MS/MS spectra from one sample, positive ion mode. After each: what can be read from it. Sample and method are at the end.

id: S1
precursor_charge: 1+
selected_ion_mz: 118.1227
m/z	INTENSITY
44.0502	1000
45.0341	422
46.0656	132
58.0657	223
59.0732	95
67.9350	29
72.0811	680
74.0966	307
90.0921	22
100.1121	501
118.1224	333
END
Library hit: N,N-Diethylethanolamine; C6H15NO; [M+H]+; CCN(CC)CCO. (Organic nitrogen compounds / Organonitrogen compounds). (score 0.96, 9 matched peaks).
Fragment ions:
- 44.0502 C2H6N+ (C4H10O lost)
- 45.0341 C2H5O+ (C4H11N lost)
- 46.0656 C2H8N+ (C4H8O lost)
- 58.0657 C3H8N+ (C3H8O lost)
- 72.0811 C4H10N+ (C2H6O lost)
- 74.0966 C4H12N+ (C2H4O lost)
- 100.1121 C6H14N+ (H2O lost)
- 118.1224 C6H16NO+ precursor

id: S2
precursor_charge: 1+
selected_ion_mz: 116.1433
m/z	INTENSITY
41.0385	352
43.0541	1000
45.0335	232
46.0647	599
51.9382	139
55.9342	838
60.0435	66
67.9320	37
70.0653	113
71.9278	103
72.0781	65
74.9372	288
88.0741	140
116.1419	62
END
Ion C7H18N+, likely [M+H]+ of C7H17N; structure open.
Fragment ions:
- 41.0385 C3H5+ (C4H13N lost)
- 43.0541 C3H7+ (C4H11N lost)
- 46.0647 C2H8N+ (C5H10 lost)
- 116.1419 C7H18N+ precursor
Candidates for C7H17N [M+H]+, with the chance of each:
- N,N-dimethylpentan-1-amine, CCCCCN(C)C, p=0.10
- none of these, p=0.90

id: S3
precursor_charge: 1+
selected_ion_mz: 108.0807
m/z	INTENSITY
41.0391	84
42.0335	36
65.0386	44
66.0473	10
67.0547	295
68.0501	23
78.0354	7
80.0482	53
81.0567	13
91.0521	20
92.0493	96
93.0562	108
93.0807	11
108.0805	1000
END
[M+H]+, C7H9N, Cc1cccc(C)n1, 2,6-Dimethylpyridine [level 2]. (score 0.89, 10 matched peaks).
Fragment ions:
- 41.0391 C3H5+ (C4H5N lost)
- 42.0335 C2H4N+ (C5H6 lost)
- 65.0386 C5H5+ (C2H5N lost)
- 67.0547 C5H7+ (C2H3N lost)
- 92.0493 C6H6N+ (CH4 lost)
- 93.0562 C6H7N+•
- 108.0805 C7H10N+ precursor

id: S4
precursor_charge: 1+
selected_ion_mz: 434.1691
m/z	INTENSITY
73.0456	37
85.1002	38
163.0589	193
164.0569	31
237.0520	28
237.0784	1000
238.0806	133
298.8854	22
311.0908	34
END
Not annotated.

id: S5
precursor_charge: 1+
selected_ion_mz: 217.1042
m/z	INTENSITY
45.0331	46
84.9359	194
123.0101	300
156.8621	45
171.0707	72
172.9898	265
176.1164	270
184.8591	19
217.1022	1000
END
Not annotated.

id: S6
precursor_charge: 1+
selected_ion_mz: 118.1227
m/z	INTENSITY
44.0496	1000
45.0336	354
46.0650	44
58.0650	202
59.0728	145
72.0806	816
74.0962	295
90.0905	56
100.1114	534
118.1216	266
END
Level 2: N,N-Diethylethanolamine | C6H15NO | [M+H]+ | CCN(CC)CCO. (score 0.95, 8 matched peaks).
Fragment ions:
- 44.0496 C2H6N+ (C4H10O lost)
- 45.0336 C2H5O+ (C4H11N lost)
- 46.0650 C2H8N+ (C4H8O lost)
- 58.0650 C3H8N+ (C3H8O lost)
- 72.0806 C4H10N+ (C2H6O lost)
- 74.0962 C4H12N+ (C2H4O lost)
- 100.1114 C6H14N+ (H2O lost)
- 118.1216 C6H16NO+ precursor

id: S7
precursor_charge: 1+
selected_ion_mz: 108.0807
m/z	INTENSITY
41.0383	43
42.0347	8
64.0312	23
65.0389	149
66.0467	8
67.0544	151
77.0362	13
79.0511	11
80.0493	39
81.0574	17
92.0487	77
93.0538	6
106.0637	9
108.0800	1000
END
Neutral formula C7H9N ([M+H]+); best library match 2,6-Dimethylpyridine, SMILES Cc1cccc(C)n1. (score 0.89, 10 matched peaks).
Fragment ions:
- 41.0383 C3H5+ (C4H5N lost)
- 65.0389 C5H5+ (C2H5N lost)
- 67.0544 C5H7+ (C2H3N lost)
- 80.0493 C5H6N+ (C2H4 lost)
- 92.0487 C6H6N+ (CH4 lost)
- 108.0800 C7H10N+ precursor

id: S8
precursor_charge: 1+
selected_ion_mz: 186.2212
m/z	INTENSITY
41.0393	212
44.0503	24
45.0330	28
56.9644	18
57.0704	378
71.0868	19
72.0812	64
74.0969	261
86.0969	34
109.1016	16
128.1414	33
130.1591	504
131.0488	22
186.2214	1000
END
The ion is C12H28N+. Class: Organonitrogen compounds.
Fragment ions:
- 41.0393 C3H5+ (C9H23N lost)
- 44.0503 C2H6N+ (C10H22 lost)
- 57.0704 C4H9+ (C8H19N lost)
- 72.0812 C4H10N+ (C8H18 lost)
- 74.0969 C4H12N+ (C8H16 lost)
- 86.0969 C5H12N+ (C7H16 lost)
- 130.1591 C8H20N+ (C4H8 lost)
- 186.2214 C12H28N+ precursor

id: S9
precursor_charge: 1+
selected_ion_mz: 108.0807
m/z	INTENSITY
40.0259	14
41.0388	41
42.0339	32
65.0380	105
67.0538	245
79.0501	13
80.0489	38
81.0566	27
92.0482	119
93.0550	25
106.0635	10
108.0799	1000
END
Putatively 2,6-Dimethylpyridine (C7H9N, [M+H]+): Cc1cccc(C)n1. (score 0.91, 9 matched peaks).
Fragment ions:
- 41.0388 C3H5+ (C4H5N lost)
- 42.0339 C2H4N+ (C5H6 lost)
- 65.0380 C5H5+ (C2H5N lost)
- 67.0538 C5H7+ (C2H3N lost)
- 80.0489 C5H6N+ (C2H4 lost)
- 92.0482 C6H6N+ (CH4 lost)
- 108.0799 C7H10N+ precursor

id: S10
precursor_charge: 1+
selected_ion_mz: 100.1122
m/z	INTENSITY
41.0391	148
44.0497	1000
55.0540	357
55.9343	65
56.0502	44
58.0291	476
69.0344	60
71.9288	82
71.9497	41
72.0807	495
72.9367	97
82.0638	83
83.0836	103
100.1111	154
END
Ion C6H14N+, likely [M+H]+ of C6H13N; structure open.
Fragment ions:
- 41.0391 C3H5+ (C3H9N lost)
- 44.0497 C2H6N+ (C4H8 lost)
- 55.0540 C4H7+ (C2H7N lost)
- 56.0502 C3H6N+ (C3H8 lost)
- 72.0807 C4H10N+ (C2H4 lost)
- 100.1111 C6H14N+ precursor
Candidates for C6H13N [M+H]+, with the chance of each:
- CC1CCCCN1, p=0.13
- Cyclohexylamine, NC1CCCCC1, p=0.06
- 2,5-dimethylpyrrolidine, CC1CCC(C)N1, p=0.03
- none of these, p=0.78

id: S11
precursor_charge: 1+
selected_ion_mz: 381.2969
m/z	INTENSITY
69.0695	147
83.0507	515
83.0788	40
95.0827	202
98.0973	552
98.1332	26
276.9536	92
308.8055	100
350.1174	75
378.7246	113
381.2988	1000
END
Unknown.

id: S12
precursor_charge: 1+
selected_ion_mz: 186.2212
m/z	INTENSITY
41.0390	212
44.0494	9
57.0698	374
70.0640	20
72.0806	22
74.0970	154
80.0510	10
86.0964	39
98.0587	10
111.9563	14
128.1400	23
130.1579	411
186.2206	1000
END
The ion is C12H28N+.
Fragment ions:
- 41.0390 C3H5+ (C9H23N lost)
- 57.0698 C4H9+ (C8H19N lost)
- 72.0806 C4H10N+ (C8H18 lost)
- 74.0970 C4H12N+ (C8H16 lost)
- 86.0964 C5H12N+ (C7H16 lost)
- 130.1579 C8H20N+ (C4H8 lost)
- 186.2206 C12H28N+ precursor

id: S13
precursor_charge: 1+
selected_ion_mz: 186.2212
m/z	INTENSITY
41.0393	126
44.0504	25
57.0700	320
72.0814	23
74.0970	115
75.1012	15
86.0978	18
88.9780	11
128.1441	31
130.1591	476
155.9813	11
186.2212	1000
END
The ion is C12H28N+.
Fragment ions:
- 41.0393 C3H5+ (C9H23N lost)
- 57.0700 C4H9+ (C8H19N lost)
- 72.0814 C4H10N+ (C8H18 lost)
- 74.0970 C4H12N+ (C8H16 lost)
- 130.1591 C8H20N+ (C4H8 lost)
- 186.2212 C12H28N+ precursor

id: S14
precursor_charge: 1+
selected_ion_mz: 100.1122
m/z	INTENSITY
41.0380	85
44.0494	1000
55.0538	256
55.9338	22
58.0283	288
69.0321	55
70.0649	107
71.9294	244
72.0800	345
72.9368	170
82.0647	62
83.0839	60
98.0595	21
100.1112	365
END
Ion C6H14N+, likely [M+H]+ of C6H13N; structure open.
Fragment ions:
- 41.0380 C3H5+ (C3H9N lost)
- 44.0494 C2H6N+ (C4H8 lost)
- 55.0538 C4H7+ (C2H7N lost)
- 70.0649 C4H8N+ (C2H6 lost)
- 72.0800 C4H10N+ (C2H4 lost)
- 100.1112 C6H14N+ precursor
Candidates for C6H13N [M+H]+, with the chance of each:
- CC1CCCCN1, p=0.13
- Cyclohexylamine, NC1CCCCC1, p=0.06
- 2,5-dimethylpyrrolidine, CC1CCC(C)N1, p=0.03
- none of these, p=0.78

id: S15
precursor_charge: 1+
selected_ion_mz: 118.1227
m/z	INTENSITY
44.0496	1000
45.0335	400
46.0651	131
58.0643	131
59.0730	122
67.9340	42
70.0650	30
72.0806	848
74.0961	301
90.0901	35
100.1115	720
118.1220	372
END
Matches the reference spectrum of N,N-Diethylethanolamine. Formula C6H15NO, ion [M+H]+, structure CCN(CC)CCO. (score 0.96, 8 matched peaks).
Fragment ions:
- 44.0496 C2H6N+ (C4H10O lost)
- 45.0335 C2H5O+ (C4H11N lost)
- 46.0651 C2H8N+ (C4H8O lost)
- 58.0643 C3H8N+ (C3H8O lost)
- 70.0650 C4H8N+ (C2H8O lost)
- 72.0806 C4H10N+ (C2H6O lost)
- 74.0961 C4H12N+ (C2H4O lost)
- 100.1115 C6H14N+ (H2O lost)
- 118.1220 C6H16NO+ precursor

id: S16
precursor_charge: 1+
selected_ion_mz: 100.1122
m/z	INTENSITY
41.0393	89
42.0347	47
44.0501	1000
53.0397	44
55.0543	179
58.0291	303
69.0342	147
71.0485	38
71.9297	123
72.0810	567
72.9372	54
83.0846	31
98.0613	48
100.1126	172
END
Ion C6H14N+, likely [M+H]+ of C6H13N; structure open.
Fragment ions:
- 41.0393 C3H5+ (C3H9N lost)
- 44.0501 C2H6N+ (C4H8 lost)
- 55.0543 C4H7+ (C2H7N lost)
- 72.0810 C4H10N+ (C2H4 lost)
- 100.1126 C6H14N+ precursor
Candidates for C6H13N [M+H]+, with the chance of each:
- CC1CCCCN1, p=0.13
- Cyclohexylamine, NC1CCCCC1, p=0.06
- 2,5-dimethylpyrrolidine, CC1CCC(C)N1, p=0.03
- none of these, p=0.78

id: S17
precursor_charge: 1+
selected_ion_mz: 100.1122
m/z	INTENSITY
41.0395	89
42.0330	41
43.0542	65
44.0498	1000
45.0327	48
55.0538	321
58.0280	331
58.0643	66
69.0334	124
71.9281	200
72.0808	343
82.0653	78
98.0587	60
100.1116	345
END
Ion C6H14N+, likely [M+H]+ of C6H13N; structure open.
Fragment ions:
- 42.0330 C2H4N+ (C4H10 lost)
- 43.0542 C3H7+ (C3H7N lost)
- 44.0498 C2H6N+ (C4H8 lost)
- 55.0538 C4H7+ (C2H7N lost)
- 58.0643 C3H8N+ (C3H6 lost)
- 72.0808 C4H10N+ (C2H4 lost)
- 100.1116 C6H14N+ precursor
Candidates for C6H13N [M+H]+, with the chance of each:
- CC1CCCCN1, p=0.13
- Cyclohexylamine, NC1CCCCC1, p=0.06
- 2,5-dimethylpyrrolidine, CC1CCC(C)N1, p=0.03
- none of these, p=0.78

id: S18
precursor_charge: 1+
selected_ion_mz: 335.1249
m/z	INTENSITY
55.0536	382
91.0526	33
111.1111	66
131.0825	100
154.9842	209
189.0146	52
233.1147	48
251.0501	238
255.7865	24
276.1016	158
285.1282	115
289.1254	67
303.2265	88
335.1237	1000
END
Unknown.

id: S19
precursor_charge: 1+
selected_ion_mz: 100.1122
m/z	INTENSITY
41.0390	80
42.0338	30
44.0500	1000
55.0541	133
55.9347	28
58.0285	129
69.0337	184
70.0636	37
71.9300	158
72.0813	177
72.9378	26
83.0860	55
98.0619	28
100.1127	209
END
Ion C6H14N+, likely [M+H]+ of C6H13N; structure open.
Fragment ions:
- 41.0390 C3H5+ (C3H9N lost)
- 44.0500 C2H6N+ (C4H8 lost)
- 55.0541 C4H7+ (C2H7N lost)
- 72.0813 C4H10N+ (C2H4 lost)
- 83.0860 C6H11+ (NH3 lost)
- 100.1127 C6H14N+ precursor
Candidates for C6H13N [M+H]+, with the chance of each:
- CC1CCCCN1, p=0.13
- Cyclohexylamine, NC1CCCCC1, p=0.06
- 2,5-dimethylpyrrolidine, CC1CCC(C)N1, p=0.03
- none of these, p=0.78

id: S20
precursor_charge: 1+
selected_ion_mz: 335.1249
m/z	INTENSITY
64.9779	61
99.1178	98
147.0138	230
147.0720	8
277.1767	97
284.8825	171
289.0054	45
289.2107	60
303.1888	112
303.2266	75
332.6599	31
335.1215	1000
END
Not annotated.

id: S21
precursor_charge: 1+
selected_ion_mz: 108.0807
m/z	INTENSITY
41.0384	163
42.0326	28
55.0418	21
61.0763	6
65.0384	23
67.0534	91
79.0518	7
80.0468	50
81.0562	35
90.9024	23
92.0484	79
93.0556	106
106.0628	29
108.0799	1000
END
The ion is C7H10N+. Class: Pyridines and derivatives.
Fragment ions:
- 41.0384 C3H5+ (C4H5N lost)
- 65.0384 C5H5+ (C2H5N lost)
- 67.0534 C5H7+ (C2H3N lost)
- 92.0484 C6H6N+ (CH4 lost)
- 108.0799 C7H10N+ precursor

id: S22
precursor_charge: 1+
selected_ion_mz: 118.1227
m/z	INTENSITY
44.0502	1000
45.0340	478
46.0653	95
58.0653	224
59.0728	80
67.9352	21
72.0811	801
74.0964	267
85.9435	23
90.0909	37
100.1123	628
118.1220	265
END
Putatively N,N-Diethylethanolamine (C6H15NO, [M+H]+): CCN(CC)CCO. (Organonitrogen compounds). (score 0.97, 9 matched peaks).
Fragment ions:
- 44.0502 C2H6N+ (C4H10O lost)
- 45.0340 C2H5O+ (C4H11N lost)
- 46.0653 C2H8N+ (C4H8O lost)
- 58.0653 C3H8N+ (C3H8O lost)
- 72.0811 C4H10N+ (C2H6O lost)
- 74.0964 C4H12N+ (C2H4O lost)
- 100.1123 C6H14N+ (H2O lost)
- 118.1220 C6H16NO+ precursor

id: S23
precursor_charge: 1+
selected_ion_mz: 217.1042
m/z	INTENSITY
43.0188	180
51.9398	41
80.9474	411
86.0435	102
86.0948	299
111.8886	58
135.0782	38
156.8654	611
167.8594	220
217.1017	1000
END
Unknown.

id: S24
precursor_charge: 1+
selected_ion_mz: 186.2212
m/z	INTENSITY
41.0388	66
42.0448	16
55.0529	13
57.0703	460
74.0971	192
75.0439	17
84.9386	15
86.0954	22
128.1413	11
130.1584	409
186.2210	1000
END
The ion is C12H28N+. Class: Organonitrogen compounds.
Fragment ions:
- 41.0388 C3H5+ (C9H23N lost)
- 57.0703 C4H9+ (C8H19N lost)
- 74.0971 C4H12N+ (C8H16 lost)
- 86.0954 C5H12N+ (C7H16 lost)
- 130.1584 C8H20N+ (C4H8 lost)
- 186.2210 C12H28N+ precursor

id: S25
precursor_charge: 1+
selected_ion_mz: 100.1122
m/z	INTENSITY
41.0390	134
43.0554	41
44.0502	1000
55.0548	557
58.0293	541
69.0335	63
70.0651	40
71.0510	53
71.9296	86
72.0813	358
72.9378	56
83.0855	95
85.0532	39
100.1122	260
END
Ion C6H14N+, likely [M+H]+ of C6H13N; structure open.
Fragment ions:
- 41.0390 C3H5+ (C3H9N lost)
- 44.0502 C2H6N+ (C4H8 lost)
- 55.0548 C4H7+ (C2H7N lost)
- 70.0651 C4H8N+ (C2H6 lost)
- 72.0813 C4H10N+ (C2H4 lost)
- 83.0855 C6H11+ (NH3 lost)
- 100.1122 C6H14N+ precursor
Candidates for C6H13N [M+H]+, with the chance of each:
- CC1CCCCN1, p=0.13
- Cyclohexylamine, NC1CCCCC1, p=0.06
- 2,5-dimethylpyrrolidine, CC1CCC(C)N1, p=0.03
- none of these, p=0.78

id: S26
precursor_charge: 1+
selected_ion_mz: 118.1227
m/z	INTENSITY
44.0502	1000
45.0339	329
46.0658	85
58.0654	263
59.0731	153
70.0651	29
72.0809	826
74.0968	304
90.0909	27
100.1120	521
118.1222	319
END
Level 2: N,N-Diethylethanolamine | C6H15NO | [M+H]+ | CCN(CC)CCO. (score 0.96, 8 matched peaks).
Fragment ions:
- 44.0502 C2H6N+ (C4H10O lost)
- 45.0339 C2H5O+ (C4H11N lost)
- 46.0658 C2H8N+ (C4H8O lost)
- 58.0654 C3H8N+ (C3H8O lost)
- 70.0651 C4H8N+ (C2H8O lost)
- 72.0809 C4H10N+ (C2H6O lost)
- 74.0968 C4H12N+ (C2H4O lost)
- 100.1120 C6H14N+ (H2O lost)
- 118.1222 C6H16NO+ precursor

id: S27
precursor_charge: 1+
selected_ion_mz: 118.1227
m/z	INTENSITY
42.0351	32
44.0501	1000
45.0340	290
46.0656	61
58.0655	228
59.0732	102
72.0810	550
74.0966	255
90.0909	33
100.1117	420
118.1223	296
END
C6H15NO, seen as [M+H]+. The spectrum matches N,N-Diethylethanolamine, CCN(CC)CCO (MSI level 2). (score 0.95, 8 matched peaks).
Fragment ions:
- 44.0501 C2H6N+ (C4H10O lost)
- 45.0340 C2H5O+ (C4H11N lost)
- 46.0656 C2H8N+ (C4H8O lost)
- 58.0655 C3H8N+ (C3H8O lost)
- 72.0810 C4H10N+ (C2H6O lost)
- 74.0966 C4H12N+ (C2H4O lost)
- 100.1117 C6H14N+ (H2O lost)
- 118.1223 C6H16NO+ precursor

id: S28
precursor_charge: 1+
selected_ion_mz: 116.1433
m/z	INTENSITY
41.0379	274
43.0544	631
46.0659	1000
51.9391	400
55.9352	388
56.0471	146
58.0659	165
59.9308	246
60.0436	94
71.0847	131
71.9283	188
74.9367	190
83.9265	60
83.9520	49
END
Ion C7H18N+, likely [M+H]+ of C7H17N; structure open. Class: Organonitrogen compounds.
Fragment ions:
- 41.0379 C3H5+ (C4H13N lost)
- 43.0544 C3H7+ (C4H11N lost)
- 46.0659 C2H8N+ (C5H10 lost)
- 58.0659 C3H8N+ (C4H10 lost)
- 71.0847 C5H11+ (C2H7N lost)
Candidates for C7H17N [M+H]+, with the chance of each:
- N,N-dimethylpentan-1-amine, CCCCCN(C)C, p=0.10
- none of these, p=0.90

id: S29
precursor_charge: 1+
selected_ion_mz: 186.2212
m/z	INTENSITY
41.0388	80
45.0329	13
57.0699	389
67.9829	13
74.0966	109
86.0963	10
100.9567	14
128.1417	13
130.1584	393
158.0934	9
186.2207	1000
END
The ion is C12H28N+. Class: Organonitrogen compounds.
Fragment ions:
- 41.0388 C3H5+ (C9H23N lost)
- 57.0699 C4H9+ (C8H19N lost)
- 74.0966 C4H12N+ (C8H16 lost)
- 130.1584 C8H20N+ (C4H8 lost)
- 186.2207 C12H28N+ precursor

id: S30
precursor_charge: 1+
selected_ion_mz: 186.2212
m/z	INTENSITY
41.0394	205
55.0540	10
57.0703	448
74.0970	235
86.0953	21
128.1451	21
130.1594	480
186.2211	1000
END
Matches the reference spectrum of Tributylamine. Formula C12H27N, ion [M+H]+, structure CCCCN(CCCC)CCCC. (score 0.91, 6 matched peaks).
Fragment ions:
- 57.0703 C4H9+ (piece *CCCC)
- 74.0970 C4H12N+ (C8H16 lost)
- 86.0953 C5H12N+ (C7H16 lost)
- 130.1594 C8H20N+ (piece *N(CCCC)CCCC)
- 186.2211 C12H28N+ precursor

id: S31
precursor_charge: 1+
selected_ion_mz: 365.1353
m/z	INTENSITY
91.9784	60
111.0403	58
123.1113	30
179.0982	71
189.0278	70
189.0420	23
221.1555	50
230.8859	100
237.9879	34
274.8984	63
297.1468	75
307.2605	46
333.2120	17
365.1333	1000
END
Unassigned.

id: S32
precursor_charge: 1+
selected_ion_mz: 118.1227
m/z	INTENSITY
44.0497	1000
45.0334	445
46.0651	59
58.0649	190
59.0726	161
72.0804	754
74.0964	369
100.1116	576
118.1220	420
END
Level 2: N,N-Diethylethanolamine | C6H15NO | [M+H]+ | C(C)N(CC)CCO. Class: Organic nitrogen compounds > Organonitrogen compounds. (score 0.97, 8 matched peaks).
Fragment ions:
- 44.0497 C2H6N+ (C4H10O lost)
- 45.0334 C2H5O+ (C4H11N lost)
- 46.0651 C2H8N+ (C4H8O lost)
- 58.0649 C3H8N+ (C3H8O lost)
- 72.0804 C4H10N+ (C2H6O lost)
- 74.0964 C4H12N+ (C2H4O lost)
- 100.1116 C6H14N+ (H2O lost)
- 118.1220 C6H16NO+ precursor

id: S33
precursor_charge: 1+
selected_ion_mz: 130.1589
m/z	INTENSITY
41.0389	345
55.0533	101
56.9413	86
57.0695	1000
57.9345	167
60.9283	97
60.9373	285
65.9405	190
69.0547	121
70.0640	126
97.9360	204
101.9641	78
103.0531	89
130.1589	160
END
The ion is C8H20N+.
Fragment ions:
- 41.0389 C3H5+ (C5H15N lost)
- 55.0533 C4H7+ (C4H13N lost)
- 57.0695 C4H9+ (C4H11N lost)
- 130.1589 C8H20N+ precursor

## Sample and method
Species: Homo sapiens
Instrument: 6545 Q-TOF LC/MS
Study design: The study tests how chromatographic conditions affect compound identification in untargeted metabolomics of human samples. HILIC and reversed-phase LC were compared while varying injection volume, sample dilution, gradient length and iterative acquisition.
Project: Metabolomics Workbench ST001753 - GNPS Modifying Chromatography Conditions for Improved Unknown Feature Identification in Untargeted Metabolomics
